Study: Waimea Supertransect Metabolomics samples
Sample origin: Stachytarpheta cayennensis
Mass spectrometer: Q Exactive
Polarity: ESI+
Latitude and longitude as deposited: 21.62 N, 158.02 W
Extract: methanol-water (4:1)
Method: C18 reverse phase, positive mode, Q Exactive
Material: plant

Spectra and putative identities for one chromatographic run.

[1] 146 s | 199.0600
[181.0494, 5] C9H9O4+ loss of H2O; [155.0701, 18] C8H11O3+ loss of CO2; [140.0467, 100] C7H8O3+•; [125.0235, 4] C6H5O3+ loss of C3H6O2; [123.0442, 11] C7H7O2+ loss of C2H4O3; [95.0496, 20] C6H7O+
Interpretation: C9H10O5, seen as [M+H]+. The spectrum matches Syringic acid, COc1cc(C(=O)O)cc(OC)c1O (MSI level 2). Compound class: Benzene and substituted derivatives.

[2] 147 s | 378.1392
[199.0600, 100] C9H11O5+; [181.0494, 11] C9H9O4+; [180.0863, 4] C6H14NO5+; [155.0702, 82] C8H11O3+; [145.0494, 3]; [140.0467, 72] C7H8O3+•; [123.0442, 13] C7H7O2+; [97.0288, 4]; [95.0495, 9] C6H7O+; [85.0290, 10] C4H5O2+
Interpretation: [M+NH4]+ of C15H20O10: Glucosyringic acid, COc1cc(C(=O)O)cc(OC)c1OC1OC(CO)C(O)C(O)C1O, or an isomer much like it. Class: Tannins. Confidence 0.94.
Structure candidates for C15H20O10 [M+NH4]+, most likely first: 40% Glucosyringic acid, COc1cc(C(=O)O)cc(OC)c1OC1OC(CO)C(O)C(O)C1O | 12% Benzoic acid + 1O, 2MeO, O-Hex, COc1cc(C(=O)OC2OC(CO)C(O)C(O)C2O)cc(OC)c1O | 48% none of these

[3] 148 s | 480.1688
[169.0491, 9] C8H9O4+; [155.0338, 11] C7H7O4+; [147.0651, 10] C6H11O4+; [137.0233, 5] C7H5O3+; [129.0546, 46] C6H9O3+; [127.0390, 6] C6H7O3+; [111.0441, 6] C6H7O2+; [97.0288, 10] C5H5O2+; [85.0289, 100] C4H5O2+; [83.0497, 11] C5H7O+
Interpretation: Likely formula C19H26O13 ([M+NH4]+, ion C19H30NO13+). Class: Organooxygen compounds. Confidence 1.00.

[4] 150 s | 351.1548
[351.1546, 100] C17H23N2O6+ precursor; [305.1492, 12] C16H21N2O4+ loss of CH2O2; [222.1125, 2] C12H16NO3+; [208.0966, 50] C11H14NO3+; [190.0861, 5] C11H12NO2+; [158.0599, 2]; [130.0500, 2] C5H8NO3+; [116.0707, 2] C5H10NO2+; [88.0395, 1]
Interpretation: Likely formula C17H22N2O6 ([M+H]+, ion C17H23N2O6+). Confidence 0.94.
Structure candidates for C17H22N2O6 [M+H]+, most likely first: 43% CC(NC(Cc1ccc(O)cc1)C(=O)O)C(=O)N1CCCC1C(=O)O | 3% CC(NC(COc1ccccc1)C(=O)O)C(=O)N1CCCC1C(=O)O | 54% none of these

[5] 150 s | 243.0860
[243.0858, 7] C11H15O6+ precursor; [211.0598, 17] C10H11O5+ loss of CH4O; [207.0649, 8] C11H11O4+ loss of 2 H2O; [193.0493, 60] C10H9O4+ loss of CH6O2; [175.0388, 100] C10H7O3+ loss of CH8O3; [165.0544, 38] C9H9O3+ loss of C2H6O3; [147.0439, 15] C9H7O2+ loss of C2H8O4; [137.0596, 19] C8H9O2+; [123.0441, 18] C7H7O2+; [109.0650, 19] C7H9O+
Interpretation: Likely formula C11H14O6 ([M+H]+, ion C11H15O6+). Confidence 0.98.
